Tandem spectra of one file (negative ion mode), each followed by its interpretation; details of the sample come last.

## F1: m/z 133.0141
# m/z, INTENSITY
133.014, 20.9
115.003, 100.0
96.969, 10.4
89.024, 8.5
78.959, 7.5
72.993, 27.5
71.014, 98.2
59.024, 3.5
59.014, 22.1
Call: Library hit: Malic acid; C4H6O5; [M-H]-; O=C(O)CC(O)C(=O)O. Isomers are not excluded. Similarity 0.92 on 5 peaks. Retention time: 6.8 min. CE 35.
Fragment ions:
133.014 C4H5O5- precursor
115.003 C4H3O4- (H2O lost)
89.024 C3H5O3- (CO2 lost)
72.993 C2HO3- (C2H4O2 lost)
71.014 C3H3O2- (CH2O3 lost)
59.014 C2H3O2- acetate or sugar cross-ring ion

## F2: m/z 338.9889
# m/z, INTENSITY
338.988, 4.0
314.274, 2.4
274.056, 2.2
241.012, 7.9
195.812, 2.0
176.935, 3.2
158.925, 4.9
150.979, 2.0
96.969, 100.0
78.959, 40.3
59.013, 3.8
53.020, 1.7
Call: Ion C6H13O12P2-, likely [M-H]- of C6H14O12P2; structure open. (p = 0.99). Retention time: 6.8 min. CE 35.
Candidates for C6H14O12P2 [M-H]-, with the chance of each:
0.30 Fosfructose, O=P(O)(O)OCC1OC(O)(COP(=O)(O)O)C(O)C1O
0.14 1,6-di-O-phosphono-fructose, O=C(COP(=O)(O)O)C(O)C(O)C(O)COP(=O)(O)O
0.13 Fructose 2,6-bisphosphate, O=P(O)(O)OCC1OC(CO)(OP(=O)(O)O)C(O)C1O
0.43 none of these
Fragment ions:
338.988 C6H13O12P2- precursor
241.012 C6H10O8P- (H3PO4 lost)
96.969 H2O4P-
78.959 O3P-

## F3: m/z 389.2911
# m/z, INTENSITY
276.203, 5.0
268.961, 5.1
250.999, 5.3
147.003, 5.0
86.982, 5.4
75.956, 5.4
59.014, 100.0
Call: Ion formula C21H41O6-; adduct and structure open. (p = 0.91). Retention time: 6.8 min. CE 35.
Fragment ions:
59.014 C2H3O2-

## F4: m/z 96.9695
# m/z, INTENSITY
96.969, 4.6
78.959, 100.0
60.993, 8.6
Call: Ion formula H2O4P-; adduct and structure open. Possibly formed in the source. (p = 0.96). Retention time: 6.8 min. CE 35.
Fragment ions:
96.969 H2O4P- precursor
78.959 O3P- (H2O lost)

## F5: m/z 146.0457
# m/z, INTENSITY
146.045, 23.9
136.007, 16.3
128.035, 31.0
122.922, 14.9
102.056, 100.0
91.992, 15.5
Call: Ion formula C5H8NO4-; adduct and structure open. (p = 0.99). Retention time: 6.8 min. CE 35.
Fragment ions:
146.045 C5H8NO4- precursor
128.035 C5H6NO3- (H2O lost)
102.056 C4H8NO2- (CO2 lost)

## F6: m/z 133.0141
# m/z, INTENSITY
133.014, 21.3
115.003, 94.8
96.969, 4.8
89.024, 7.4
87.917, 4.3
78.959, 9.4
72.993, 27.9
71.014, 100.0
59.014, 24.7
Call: [M-H]-, C4H6O5, O=C(O)CC(O)C(=O)O, Malic acid [level 2] Isomers are not excluded. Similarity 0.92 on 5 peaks. Retention time: 6.9 min. CE 35.
Fragment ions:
133.014 C4H5O5- precursor
115.003 C4H3O4- (H2O lost)
89.024 C3H5O3- (CO2 lost)
72.993 C2HO3- (C2H4O2 lost)
71.014 C3H3O2- (CH2O3 lost)
59.014 C2H3O2- acetate or sugar cross-ring ion

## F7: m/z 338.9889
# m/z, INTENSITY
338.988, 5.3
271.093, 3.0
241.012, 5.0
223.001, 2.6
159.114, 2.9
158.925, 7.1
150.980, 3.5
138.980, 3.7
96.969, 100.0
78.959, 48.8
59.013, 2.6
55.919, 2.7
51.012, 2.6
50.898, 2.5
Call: Ion C6H13O12P2-, likely [M-H]- of C6H14O12P2; structure open. (p = 0.99). Retention time: 6.9 min. CE 35.
Candidates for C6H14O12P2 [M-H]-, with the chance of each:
0.30 Fosfructose, O=P(O)(O)OCC1OC(O)(COP(=O)(O)O)C(O)C1O
0.14 1,6-di-O-phosphono-fructose, O=C(COP(=O)(O)O)C(O)C(O)C(O)COP(=O)(O)O
0.13 Fructose 2,6-bisphosphate, O=P(O)(O)OCC1OC(CO)(OP(=O)(O)O)C(O)C1O
0.43 none of these
Fragment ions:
338.988 C6H13O12P2- precursor
241.012 C6H10O8P- (H3PO4 lost)
96.969 H2O4P-
78.959 O3P-

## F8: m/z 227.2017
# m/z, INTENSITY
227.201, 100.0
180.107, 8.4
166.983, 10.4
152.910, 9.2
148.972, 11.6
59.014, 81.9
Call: Ion C14H27O2-, likely [M-H]- of C14H28O2; structure open. Class: Fatty Acyls. (p = 0.93). Retention time: 6.9 min. CE 35.
Candidates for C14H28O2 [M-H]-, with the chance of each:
0.11 Dodecyl acetate, CCCCCCCCCCCCOC(C)=O
0.10 Myristic acid, CCCCCCCCCCCCCC(=O)O
0.79 none of these
Fragment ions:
227.201 C14H27O2- precursor
59.014 C2H3O2- (C12H24 lost)

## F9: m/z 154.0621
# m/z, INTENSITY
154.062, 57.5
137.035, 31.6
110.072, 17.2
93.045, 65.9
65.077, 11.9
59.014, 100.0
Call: [M-H]- of C6H9N3O2: histidine, NC(Cc1c[nH]cn1)C(=O)O. (p = 0.93). Retention time: 6.9 min. CE 35.
Candidates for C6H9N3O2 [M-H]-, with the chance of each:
0.93 histidine, NC(Cc1c[nH]cn1)C(=O)O
0.07 none of these
Fragment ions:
154.062 C6H8N3O2- precursor
137.035 C6H5N2O2- (NH3 lost)
110.072 C5H8N3- (CO2 lost)
93.045 C5H5N2- (CH3NO2 lost)
59.014 C2H3O2- acetate or sugar cross-ring ion

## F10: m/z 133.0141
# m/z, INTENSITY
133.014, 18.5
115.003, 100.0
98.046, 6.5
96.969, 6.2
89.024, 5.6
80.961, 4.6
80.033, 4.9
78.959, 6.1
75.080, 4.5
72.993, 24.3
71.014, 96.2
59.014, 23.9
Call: Putatively Malic acid (C4H6O5, [M-H]-): O=C(O)CC(O)C(=O)O. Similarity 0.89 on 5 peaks. Retention time: 6.9 min. CE 35.
Fragment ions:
133.014 C4H5O5- precursor
115.003 C4H3O4- (H2O lost)
89.024 C3H5O3- (CO2 lost)
72.993 C2HO3- (C2H4O2 lost)
71.014 C3H3O2- (CH2O3 lost)
59.014 C2H3O2- acetate or sugar cross-ring ion

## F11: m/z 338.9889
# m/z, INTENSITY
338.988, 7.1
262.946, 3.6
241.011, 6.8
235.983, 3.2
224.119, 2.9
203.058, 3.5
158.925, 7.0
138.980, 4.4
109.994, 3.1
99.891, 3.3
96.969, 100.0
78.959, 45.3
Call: Ion C6H13O12P2-, likely [M-H]- of C6H14O12P2; structure open. (p = 0.98). Retention time: 6.9 min. CE 35.
Candidates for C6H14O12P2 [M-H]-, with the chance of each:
0.30 Fosfructose, O=P(O)(O)OCC1OC(O)(COP(=O)(O)O)C(O)C1O
0.14 1,6-di-O-phosphono-fructose, O=C(COP(=O)(O)O)C(O)C(O)C(O)COP(=O)(O)O
0.13 Fructose 2,6-bisphosphate, O=P(O)(O)OCC1OC(CO)(OP(=O)(O)O)C(O)C1O
0.43 none of these
Fragment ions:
338.988 C6H13O12P2- precursor
241.011 C6H10O8P- (H3PO4 lost)
138.980 C2H4O5P-
96.969 H2O4P-
78.959 O3P-

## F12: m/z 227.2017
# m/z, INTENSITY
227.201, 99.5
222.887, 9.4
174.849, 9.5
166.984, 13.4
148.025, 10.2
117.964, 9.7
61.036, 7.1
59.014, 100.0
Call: Ion C14H27O2-, likely [M-H]- of C14H28O2; structure open. Class: Fatty Acyls. (p = 0.95). Retention time: 7.0 min. CE 35.
Candidates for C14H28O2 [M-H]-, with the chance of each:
0.29 Myristic acid, CCCCCCCCCCCCCC(=O)O
0.12 Dodecyl acetate, CCCCCCCCCCCCOC(C)=O
0.59 none of these
Fragment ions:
227.201 C14H27O2- precursor
59.014 C2H3O2- (C12H24 lost)

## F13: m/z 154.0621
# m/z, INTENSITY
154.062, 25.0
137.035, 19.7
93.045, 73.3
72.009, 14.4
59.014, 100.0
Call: [M-H]- of C6H9N3O2: histidine, NC(Cc1c[nH]cn1)C(=O)O. (p = 0.92). Retention time: 7.0 min. CE 35.
Candidates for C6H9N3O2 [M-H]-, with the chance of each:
0.92 histidine, NC(Cc1c[nH]cn1)C(=O)O
0.08 none of these
Fragment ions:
154.062 C6H8N3O2- precursor
137.035 C6H5N2O2- (NH3 lost)
93.045 C5H5N2- (CH3NO2 lost)
72.009 C2H2NO2- (C4H6N2 lost)
59.014 C2H3O2- acetate or sugar cross-ring ion

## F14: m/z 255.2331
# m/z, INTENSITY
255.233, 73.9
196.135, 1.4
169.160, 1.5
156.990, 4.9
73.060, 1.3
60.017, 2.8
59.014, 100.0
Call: Ion C16H31O2-, likely [M-H]- of C16H32O2; structure open. (p = 0.94). Retention time: 7.0 min. CE 35.
Candidates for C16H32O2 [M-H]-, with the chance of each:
0.30 Palmitic acid, CCCCCCCCCCCCCCCC(=O)O
0.07 Tetradecyl acetate, CCCCCCCCCCCCCCOC(C)=O
0.63 none of these
Fragment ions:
255.233 C16H31O2- precursor
59.014 C2H3O2- (C14H28 lost)

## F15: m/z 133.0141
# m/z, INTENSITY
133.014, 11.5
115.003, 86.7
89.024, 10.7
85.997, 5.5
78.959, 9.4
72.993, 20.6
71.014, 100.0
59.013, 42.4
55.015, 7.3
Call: Malic acid, C4H6O5, [M-H]-, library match (level 2). SMILES O=C(O)CC(O)C(=O)O Isomers are not excluded. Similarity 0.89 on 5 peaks. Retention time: 7.0 min. CE 35.
Fragment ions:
133.014 C4H5O5- precursor
115.003 C4H3O4- (H2O lost)
89.024 C3H5O3- (CO2 lost)
72.993 C2HO3- (C2H4O2 lost)
71.014 C3H3O2- (CH2O3 lost)
59.013 C2H3O2- acetate or sugar cross-ring ion

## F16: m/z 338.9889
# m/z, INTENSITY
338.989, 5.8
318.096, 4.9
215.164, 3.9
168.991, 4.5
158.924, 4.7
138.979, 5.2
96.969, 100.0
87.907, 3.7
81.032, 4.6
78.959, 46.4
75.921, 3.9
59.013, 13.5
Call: Ion C6H13O12P2-, likely [M-H]- of C6H14O12P2; structure open. Class: Organooxygen compounds. (p = 0.96). Retention time: 7.0 min. CE 35.
Candidates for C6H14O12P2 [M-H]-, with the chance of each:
0.30 Fosfructose, O=P(O)(O)OCC1OC(O)(COP(=O)(O)O)C(O)C1O
0.14 1,6-di-O-phosphono-fructose, O=C(COP(=O)(O)O)C(O)C(O)C(O)COP(=O)(O)O
0.13 Fructose 2,6-bisphosphate, O=P(O)(O)OCC1OC(CO)(OP(=O)(O)O)C(O)C1O
0.43 none of these
Fragment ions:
338.989 C6H13O12P2- precursor
168.991 C3H6O6P- (C3H7O6P lost)
138.979 C2H4O5P-
96.969 H2O4P-
78.959 O3P-
59.013 C2H3O2-

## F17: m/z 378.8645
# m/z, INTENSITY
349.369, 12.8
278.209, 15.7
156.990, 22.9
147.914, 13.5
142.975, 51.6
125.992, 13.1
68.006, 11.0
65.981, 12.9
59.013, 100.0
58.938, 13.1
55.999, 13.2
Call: Not annotated. Retention time: 7.2 min. CE 35.

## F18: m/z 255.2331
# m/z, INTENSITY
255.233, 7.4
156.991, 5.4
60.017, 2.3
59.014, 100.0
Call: Ion C16H31O2-, likely [M-H]- of C16H32O2; structure open. Class: Fatty Acyls. (p = 0.94). Retention time: 7.2 min. CE 35.
Candidates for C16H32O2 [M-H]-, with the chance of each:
0.30 Palmitic acid, CCCCCCCCCCCCCCCC(=O)O
0.07 Tetradecyl acetate, CCCCCCCCCCCCCCOC(C)=O
0.63 none of these
Fragment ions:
255.233 C16H31O2- precursor
59.014 C2H3O2- (C14H28 lost)

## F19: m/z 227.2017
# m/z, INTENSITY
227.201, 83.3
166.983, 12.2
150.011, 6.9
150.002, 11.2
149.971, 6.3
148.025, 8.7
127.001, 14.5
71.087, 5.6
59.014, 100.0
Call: Ion C14H27O2-, likely [M-H]- of C14H28O2; structure open. (p = 0.94). Retention time: 7.3 min. CE 35.
Candidates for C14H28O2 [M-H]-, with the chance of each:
0.29 Myristic acid, CCCCCCCCCCCCCC(=O)O
0.12 Dodecyl acetate, CCCCCCCCCCCCOC(C)=O
0.59 none of these
Fragment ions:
227.201 C14H27O2- precursor
71.087 C5H11- (C9H16O2 lost)
59.014 C2H3O2- (C12H24 lost)

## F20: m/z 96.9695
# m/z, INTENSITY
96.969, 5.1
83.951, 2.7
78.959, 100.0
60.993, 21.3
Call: Ion formula H2O4P-; adduct and structure open. Possibly formed in the source. (p = 0.97). Retention time: 7.6 min. CE 35.
Fragment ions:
96.969 H2O4P- precursor
78.959 O3P- (H2O lost)

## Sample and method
Source: Vibrio cholerae
MS platform: Thermo Fusion Orbitrap
Study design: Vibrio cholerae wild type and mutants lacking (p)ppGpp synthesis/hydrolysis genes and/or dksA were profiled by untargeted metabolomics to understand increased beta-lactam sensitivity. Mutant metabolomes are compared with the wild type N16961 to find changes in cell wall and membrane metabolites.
Material: bacterial cells
Strain: N16961 background
Method: hilic neg
This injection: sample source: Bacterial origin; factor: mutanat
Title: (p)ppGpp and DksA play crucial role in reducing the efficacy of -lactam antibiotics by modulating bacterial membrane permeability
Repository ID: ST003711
